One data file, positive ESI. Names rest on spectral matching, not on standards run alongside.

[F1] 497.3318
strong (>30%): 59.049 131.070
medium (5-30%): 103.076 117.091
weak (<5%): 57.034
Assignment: The ion is C24H49O10+. Retention time: 1045 s.
Peak assignments: m/z 131.070 C6H11O3+; m/z 117.091 C6H13O2+; m/z 103.076 C5H11O2+; m/z 59.049 C3H7O+

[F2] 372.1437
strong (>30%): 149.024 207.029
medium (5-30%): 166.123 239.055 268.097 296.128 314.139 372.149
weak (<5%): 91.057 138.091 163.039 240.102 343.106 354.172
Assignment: Likely formula C20H21NO6 ([M+H]+, ion C20H22NO6+). Likely class: Benzene and substituted derivatives. Retention time: 1046 s.
Peak assignments: m/z 372.149 C20H22NO6+ precursor; m/z 314.139 C18H20NO4+; m/z 296.128 C18H18NO3+; m/z 268.097 C16H14NO3+; m/z 239.055 C11H11O6+; m/z 207.029 C10H7O5+; m/z 166.123 C10H16NO+; m/z 149.024 C8H5O3+; m/z 138.091 C8H12NO+
Chance of each structure for C20H21NO6 [M+H]+: CCN(CC)c1ccc(C(=O)c2ccccc2C(=O)OCC(=O)O)c(O)c1 (in silico) 0.22; other 0.78

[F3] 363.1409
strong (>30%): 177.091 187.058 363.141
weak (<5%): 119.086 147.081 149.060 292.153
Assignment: Likely formula C17H24O7 ([M+Na]+, ion C17H24NaO7+). Retention time: 1047 s.
Peak assignments: m/z 363.141 C17H24NaO7+ precursor; m/z 187.058 C6H12NaO5+; m/z 177.091 C11H13O2+

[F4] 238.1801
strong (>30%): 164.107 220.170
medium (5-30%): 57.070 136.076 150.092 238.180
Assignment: Likely formula C14H23NO2 ([M+H]+, ion C14H24NO2+). Retention time: 1047 s.
Peak assignments: m/z 238.180 C14H24NO2+ precursor; m/z 220.170 C14H22NO+; m/z 164.107 C10H14NO+; m/z 150.092 C9H12NO+; m/z 136.076 C8H10NO+; m/z 57.070 C4H9+

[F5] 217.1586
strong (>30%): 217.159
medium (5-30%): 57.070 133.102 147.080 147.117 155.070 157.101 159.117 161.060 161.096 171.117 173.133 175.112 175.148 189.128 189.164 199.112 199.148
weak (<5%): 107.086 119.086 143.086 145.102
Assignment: The ion is C15H21O+. Retention time: 1057 s.
Peak assignments: m/z 217.159 C15H21O+ precursor; m/z 199.148 C15H19+; m/z 189.164 C14H21+; m/z 189.128 C13H17O+; m/z 175.148 C13H19+; m/z 175.112 C12H15O+; m/z 173.133 C13H17+; m/z 171.117 C13H15+; m/z 161.096 C11H13O+; m/z 159.117 C12H15+; m/z 157.101 C12H13+; m/z 147.117 C11H15+; m/z 147.080 C10H11O+; m/z 145.102 C11H13+; m/z 143.086 C11H11+; m/z 133.102 C10H13+; m/z 119.086 C9H11+; m/z 107.086 C8H11+; m/z 57.070 C4H9+

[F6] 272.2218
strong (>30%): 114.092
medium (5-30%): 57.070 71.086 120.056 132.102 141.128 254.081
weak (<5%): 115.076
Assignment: Likely formula C15H29NO3 ([M+H]+, ion C15H30NO3+). Retention time: 1063 s.
Peak assignments: m/z 141.128 C9H17O+; m/z 132.102 C6H14NO2+; m/z 114.092 C6H12NO+; m/z 71.086 C5H11+; m/z 57.070 C4H9+
Chance of each structure for C15H29NO3 [M+H]+: 6-(7-methyloctanoylamino)hexanoic acid, CC(C)CCCCCC(=O)NCCCCCC(=O)O 0.10; other 0.90

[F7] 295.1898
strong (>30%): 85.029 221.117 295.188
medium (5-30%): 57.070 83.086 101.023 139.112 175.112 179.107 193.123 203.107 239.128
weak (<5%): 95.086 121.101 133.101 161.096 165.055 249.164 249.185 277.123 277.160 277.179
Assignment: [M+H]+ of C17H26O4. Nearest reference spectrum 6-Gingerol, C(C)CCCC(O)CC(=O)CCc1ccc(O)c(OC)c1; the fit is partial, so an isomer is as likely. Retention time: 1069 s.
Peak assignments: m/z 295.188 C17H27O4+ precursor; m/z 239.128 C13H19O4+; m/z 221.117 C13H17O3+; m/z 193.123 C12H17O2+; m/z 179.107 C11H15O2+; m/z 175.112 C12H15O+; m/z 165.055 C9H9O3+; m/z 139.112 C9H15O+; m/z 121.101 C9H13+; m/z 101.023 C4H5O3+; m/z 85.029 C4H5O2+

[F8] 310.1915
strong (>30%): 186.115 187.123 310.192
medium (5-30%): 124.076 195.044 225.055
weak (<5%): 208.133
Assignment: Ion C19H24N3O+; neutral C19H23N3O, RDBE 10; structure open. Retention time: 1070 s.
Peak assignments: m/z 310.192 C19H24N3O+ precursor; m/z 187.123 C12H15N2+; m/z 186.115 C12H14N2+•; m/z 124.076 C7H10NO+

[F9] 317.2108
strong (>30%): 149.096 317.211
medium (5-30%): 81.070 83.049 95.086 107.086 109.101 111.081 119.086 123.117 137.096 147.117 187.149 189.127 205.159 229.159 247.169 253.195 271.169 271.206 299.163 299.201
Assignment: The ion is C20H29O3+. Retention time: 1075 s.
Peak assignments: m/z 317.211 C20H29O3+ precursor; m/z 299.201 C20H27O2+; m/z 271.206 C19H27O+; m/z 271.169 C18H23O2+; m/z 253.195 C19H25+; m/z 247.169 C16H23O2+; m/z 229.159 C16H21O+; m/z 205.159 C14H21O+; m/z 189.127 C13H17O+; m/z 187.149 C14H19+; m/z 149.096 C10H13O+; m/z 147.117 C11H15+; m/z 137.096 C9H13O+; m/z 123.117 C9H15+; m/z 119.086 C9H11+; m/z 111.081 C7H11O+; m/z 109.101 C8H13+; m/z 107.086 C8H11+; m/z 95.086 C7H11+; m/z 83.049 C5H7O+; m/z 81.070 C6H9+

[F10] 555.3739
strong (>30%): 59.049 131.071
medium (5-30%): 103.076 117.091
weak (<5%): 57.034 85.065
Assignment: The ion is C27H55O11+. Retention time: 1076 s.
Peak assignments: m/z 131.071 C6H11O3+; m/z 117.091 C6H13O2+; m/z 103.076 C5H11O2+; m/z 59.049 C3H7O+; m/z 57.034 C3H5O+

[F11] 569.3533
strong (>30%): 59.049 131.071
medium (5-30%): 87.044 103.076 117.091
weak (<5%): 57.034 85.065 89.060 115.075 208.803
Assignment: Tentative composition C27H53O12+. Retention time: 1076 s.
Peak assignments: m/z 131.071 C6H11O3+; m/z 117.091 C6H13O2+; m/z 103.076 C5H11O2+; m/z 87.044 C4H7O2+; m/z 59.049 C3H7O+

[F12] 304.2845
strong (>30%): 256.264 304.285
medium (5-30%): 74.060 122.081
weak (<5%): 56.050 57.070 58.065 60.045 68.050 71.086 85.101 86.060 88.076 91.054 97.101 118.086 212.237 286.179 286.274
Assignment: The ion is C17H38NO3+. Retention time: 1077 s.
Peak assignments: m/z 304.285 C17H38NO3+ precursor; m/z 286.274 C17H36NO2+; m/z 256.264 C16H34NO+; m/z 122.081 C4H12NO3+; m/z 118.086 C5H12NO2+; m/z 88.076 C4H10NO+; m/z 86.060 C4H8NO+; m/z 74.060 C3H8NO+; m/z 71.086 C5H11+; m/z 58.065 C3H8N+; m/z 57.070 C4H9+; m/z 56.050 C3H6N+

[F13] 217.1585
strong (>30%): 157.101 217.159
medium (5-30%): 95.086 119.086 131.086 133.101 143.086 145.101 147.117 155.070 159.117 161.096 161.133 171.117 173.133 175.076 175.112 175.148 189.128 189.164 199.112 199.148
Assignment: The ion is C15H21O+. Retention time: 1082 s.
Peak assignments: m/z 217.159 C15H21O+ precursor; m/z 199.148 C15H19+; m/z 189.164 C14H21+; m/z 189.128 C13H17O+; m/z 175.148 C13H19+; m/z 175.112 C12H15O+; m/z 173.133 C13H17+; m/z 171.117 C13H15+; m/z 161.133 C12H17+; m/z 161.096 C11H13O+; m/z 159.117 C12H15+; m/z 157.101 C12H13+; m/z 147.117 C11H15+; m/z 145.101 C11H13+; m/z 143.086 C11H11+; m/z 133.101 C10H13+; m/z 131.086 C10H11+; m/z 119.086 C9H11+; m/z 95.086 C7H11+

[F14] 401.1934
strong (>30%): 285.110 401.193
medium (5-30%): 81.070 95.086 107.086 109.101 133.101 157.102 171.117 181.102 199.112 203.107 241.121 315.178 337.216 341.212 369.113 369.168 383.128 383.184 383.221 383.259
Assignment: Likely formula C21H30O6 ([M+Na]+, ion C21H30NaO6+). Retention time: 1083 s.
Peak assignments: m/z 401.193 C21H30NaO6+ precursor; m/z 383.184 C21H28NaO5+; m/z 369.168 C20H26NaO5+; m/z 285.110 C15H18NaO4+; m/z 241.121 C14H18NaO2+; m/z 203.107 C13H15O2+; m/z 199.112 C14H15O+; m/z 181.102 C14H13+; m/z 171.117 C13H15+; m/z 157.102 C12H13+; m/z 133.101 C10H13+; m/z 109.101 C8H13+; m/z 107.086 C8H11+; m/z 95.086 C7H11+; m/z 81.070 C6H9+

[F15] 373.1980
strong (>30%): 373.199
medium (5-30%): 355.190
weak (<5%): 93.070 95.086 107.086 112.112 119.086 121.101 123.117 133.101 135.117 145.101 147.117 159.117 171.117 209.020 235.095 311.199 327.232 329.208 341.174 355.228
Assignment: Likely formula C20H30O5 ([M+Na]+, ion C20H30NaO5+). Retention time: 1083 s.
Peak assignments: m/z 373.199 C20H30NaO5+ precursor; m/z 355.190 C20H28NaO4+; m/z 341.174 C19H26NaO4+; m/z 329.208 C19H30NaO3+; m/z 311.199 C19H28NaO2+; m/z 235.095 C11H16NaO4+; m/z 171.117 C13H15+; m/z 159.117 C12H15+; m/z 147.117 C11H15+; m/z 145.101 C11H13+; m/z 135.117 C10H15+; m/z 133.101 C10H13+; m/z 123.117 C9H15+; m/z 121.101 C9H13+; m/z 119.086 C9H11+; m/z 107.086 C8H11+; m/z 95.086 C7H11+; m/z 93.070 C7H9+

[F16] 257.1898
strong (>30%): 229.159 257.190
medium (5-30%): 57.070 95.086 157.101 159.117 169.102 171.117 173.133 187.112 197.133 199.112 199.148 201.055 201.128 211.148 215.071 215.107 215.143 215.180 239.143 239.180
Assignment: The ion is C18H25O+. Retention time: 1096 s.
Peak assignments: m/z 257.190 C18H25O+ precursor; m/z 239.180 C18H23+; m/z 229.159 C16H21O+; m/z 215.180 C16H23+; m/z 215.143 C15H19O+; m/z 211.148 C16H19+; m/z 201.128 C14H17O+; m/z 199.148 C15H19+; m/z 199.112 C14H15O+; m/z 197.133 C15H17+; m/z 187.112 C13H15O+; m/z 173.133 C13H17+; m/z 171.117 C13H15+; m/z 169.102 C13H13+; m/z 159.117 C12H15+; m/z 157.101 C12H13+; m/z 95.086 C7H11+; m/z 57.070 C4H9+

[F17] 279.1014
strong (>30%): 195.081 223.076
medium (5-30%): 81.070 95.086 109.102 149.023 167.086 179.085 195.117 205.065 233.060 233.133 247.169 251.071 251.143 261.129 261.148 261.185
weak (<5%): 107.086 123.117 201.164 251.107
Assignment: The ion is C18H15O3+. Retention time: 1097 s.
Peak assignments: m/z 251.107 C17H15O2+; m/z 251.071 C16H11O3+; m/z 233.060 C16H9O2+; m/z 223.076 C15H11O2+; m/z 205.065 C15H9O+; m/z 195.117 C15H15+; m/z 195.081 C14H11O+; m/z 179.085 C14H11+; m/z 167.086 C13H11+; m/z 149.023 C8H5O3+; m/z 81.070 C6H9+

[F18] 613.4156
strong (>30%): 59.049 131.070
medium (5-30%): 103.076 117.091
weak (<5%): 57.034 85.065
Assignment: The ion is C30H61O12+. This ion alone may not settle the call. Retention time: 1101 s.
Peak assignments: m/z 131.070 C6H11O3+; m/z 117.091 C6H13O2+; m/z 103.076 C5H11O2+; m/z 59.049 C3H7O+

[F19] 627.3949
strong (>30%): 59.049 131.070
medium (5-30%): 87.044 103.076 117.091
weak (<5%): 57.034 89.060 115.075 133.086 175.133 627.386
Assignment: The ion is C30H59O13+. Retention time: 1101 s.
Peak assignments: m/z 131.070 C6H11O3+; m/z 117.091 C6H13O2+; m/z 103.076 C5H11O2+; m/z 87.044 C4H7O2+; m/z 59.049 C3H7O+

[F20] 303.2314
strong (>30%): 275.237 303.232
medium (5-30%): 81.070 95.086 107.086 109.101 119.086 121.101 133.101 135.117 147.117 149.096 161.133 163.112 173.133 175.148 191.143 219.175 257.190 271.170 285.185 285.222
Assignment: The ion is C20H31O2+. Retention time: 1106 s.
Peak assignments: m/z 303.232 C20H31O2+ precursor; m/z 285.222 C20H29O+; m/z 275.237 C19H31O+; m/z 257.190 C18H25O+; m/z 219.175 C15H23O+; m/z 191.143 C13H19O+; m/z 175.148 C13H19+; m/z 173.133 C13H17+; m/z 163.112 C11H15O+; m/z 161.133 C12H17+; m/z 149.096 C10H13O+; m/z 147.117 C11H15+; m/z 135.117 C10H15+; m/z 133.101 C10H13+; m/z 121.101 C9H13+; m/z 119.086 C9H11+; m/z 109.101 C8H13+; m/z 107.086 C8H11+; m/z 95.086 C7H11+; m/z 81.070 C6H9+

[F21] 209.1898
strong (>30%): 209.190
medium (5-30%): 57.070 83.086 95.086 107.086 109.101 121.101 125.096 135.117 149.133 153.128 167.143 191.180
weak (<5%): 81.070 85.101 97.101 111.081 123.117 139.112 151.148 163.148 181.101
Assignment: The ion is C14H25O+. Retention time: 1107 s.
Peak assignments: m/z 209.190 C14H25O+ precursor; m/z 191.180 C14H23+; m/z 167.143 C11H19O+; m/z 163.148 C12H19+; m/z 153.128 C10H17O+; m/z 151.148 C11H19+; m/z 149.133 C11H17+; m/z 139.112 C9H15O+; m/z 135.117 C10H15+; m/z 125.096 C8H13O+; m/z 123.117 C9H15+; m/z 121.101 C9H13+; m/z 111.081 C7H11O+; m/z 109.101 C8H13+; m/z 107.086 C8H11+; m/z 97.101 C7H13+; m/z 95.086 C7H11+; m/z 85.101 C6H13+; m/z 83.086 C6H11+; m/z 81.070 C6H9+; m/z 57.070 C4H9+
Chance of each structure for C14H26O2 [M+H-H2O]+: 2,4,7,9-Tetramethyl-5-decyne-4,7-diol, CC(C)CC(C)(O)C#CC(C)(O)CC(C)C 0.30; other 0.70

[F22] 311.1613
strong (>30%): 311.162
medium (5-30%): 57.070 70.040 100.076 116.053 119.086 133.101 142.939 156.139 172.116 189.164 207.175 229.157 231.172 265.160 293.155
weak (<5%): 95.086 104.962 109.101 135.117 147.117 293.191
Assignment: The ion is C18H24NaO3+. This ion alone may not settle the call. Retention time: 1116 s.
Peak assignments: m/z 311.162 C18H24NaO3+ precursor; m/z 229.157 C14H22NaO+; m/z 207.175 C14H23O+; m/z 189.164 C14H21+; m/z 147.117 C11H15+; m/z 135.117 C10H15+; m/z 133.101 C10H13+; m/z 119.086 C9H11+; m/z 109.101 C8H13+; m/z 95.086 C7H11+; m/z 57.070 C4H9+

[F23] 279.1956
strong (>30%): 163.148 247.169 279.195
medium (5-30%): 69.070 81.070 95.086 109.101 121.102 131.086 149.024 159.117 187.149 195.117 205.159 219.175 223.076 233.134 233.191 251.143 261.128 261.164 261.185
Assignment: The ion is C17H27O3+. Retention time: 1135 s.
Peak assignments: m/z 279.195 C17H27O3+ precursor; m/z 261.185 C17H25O2+; m/z 247.169 C16H23O2+; m/z 233.191 C16H25O+; m/z 219.175 C15H23O+; m/z 205.159 C14H21O+; m/z 195.117 C15H15+; m/z 187.149 C14H19+; m/z 163.148 C12H19+; m/z 159.117 C12H15+; m/z 131.086 C10H11+; m/z 121.102 C9H13+; m/z 109.101 C8H13+; m/z 95.086 C7H11+; m/z 81.070 C6H9+; m/z 69.070 C5H9+

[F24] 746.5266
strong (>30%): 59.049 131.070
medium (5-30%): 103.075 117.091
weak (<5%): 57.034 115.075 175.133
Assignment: Likely formula C36H72O14 ([M+NH4]+, ion C36H76NO14+). Retention time: 1138 s.
Peak assignments: m/z 131.070 C6H11O3+; m/z 117.091 C6H13O2+; m/z 103.075 C5H11O2+; m/z 59.049 C3H7O+
Chance of each structure for C36H72O14 [M+NH4]+: CC(O)COC(C)COC(C)COC(C)COC(C)COC(C)COC(C)COC(C)COC(C)COC(C)COC(C)COCCC(=O)O 0.16; other 0.84

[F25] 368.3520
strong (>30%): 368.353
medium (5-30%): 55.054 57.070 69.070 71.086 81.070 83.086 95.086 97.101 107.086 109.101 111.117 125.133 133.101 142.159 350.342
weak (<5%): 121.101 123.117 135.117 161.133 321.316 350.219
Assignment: The ion is C23H46NO2+. Likely class: Fatty Acyls. Retention time: 1140 s.
Peak assignments: m/z 368.353 C23H46NO2+ precursor; m/z 350.342 C23H44NO+; m/z 321.316 C22H41O+; m/z 161.133 C12H17+; m/z 142.159 C9H20N+; m/z 135.117 C10H15+; m/z 133.101 C10H13+; m/z 125.133 C9H17+; m/z 123.117 C9H15+; m/z 121.101 C9H13+; m/z 111.117 C8H15+; m/z 109.101 C8H13+; m/z 107.086 C8H11+; m/z 97.101 C7H13+; m/z 95.086 C7H11+; m/z 83.086 C6H11+; m/z 81.070 C6H9+; m/z 71.086 C5H11+; m/z 69.070 C5H9+; m/z 57.070 C4H9+; m/z 55.054 C4H7+

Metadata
MS platform: Q Exactive HF
Material: river surface water
Extract: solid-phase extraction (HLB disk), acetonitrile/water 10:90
Method: LC-HRMS Q Exactive HF, positive mode
Setting: river, Luxembourg monitoring
Data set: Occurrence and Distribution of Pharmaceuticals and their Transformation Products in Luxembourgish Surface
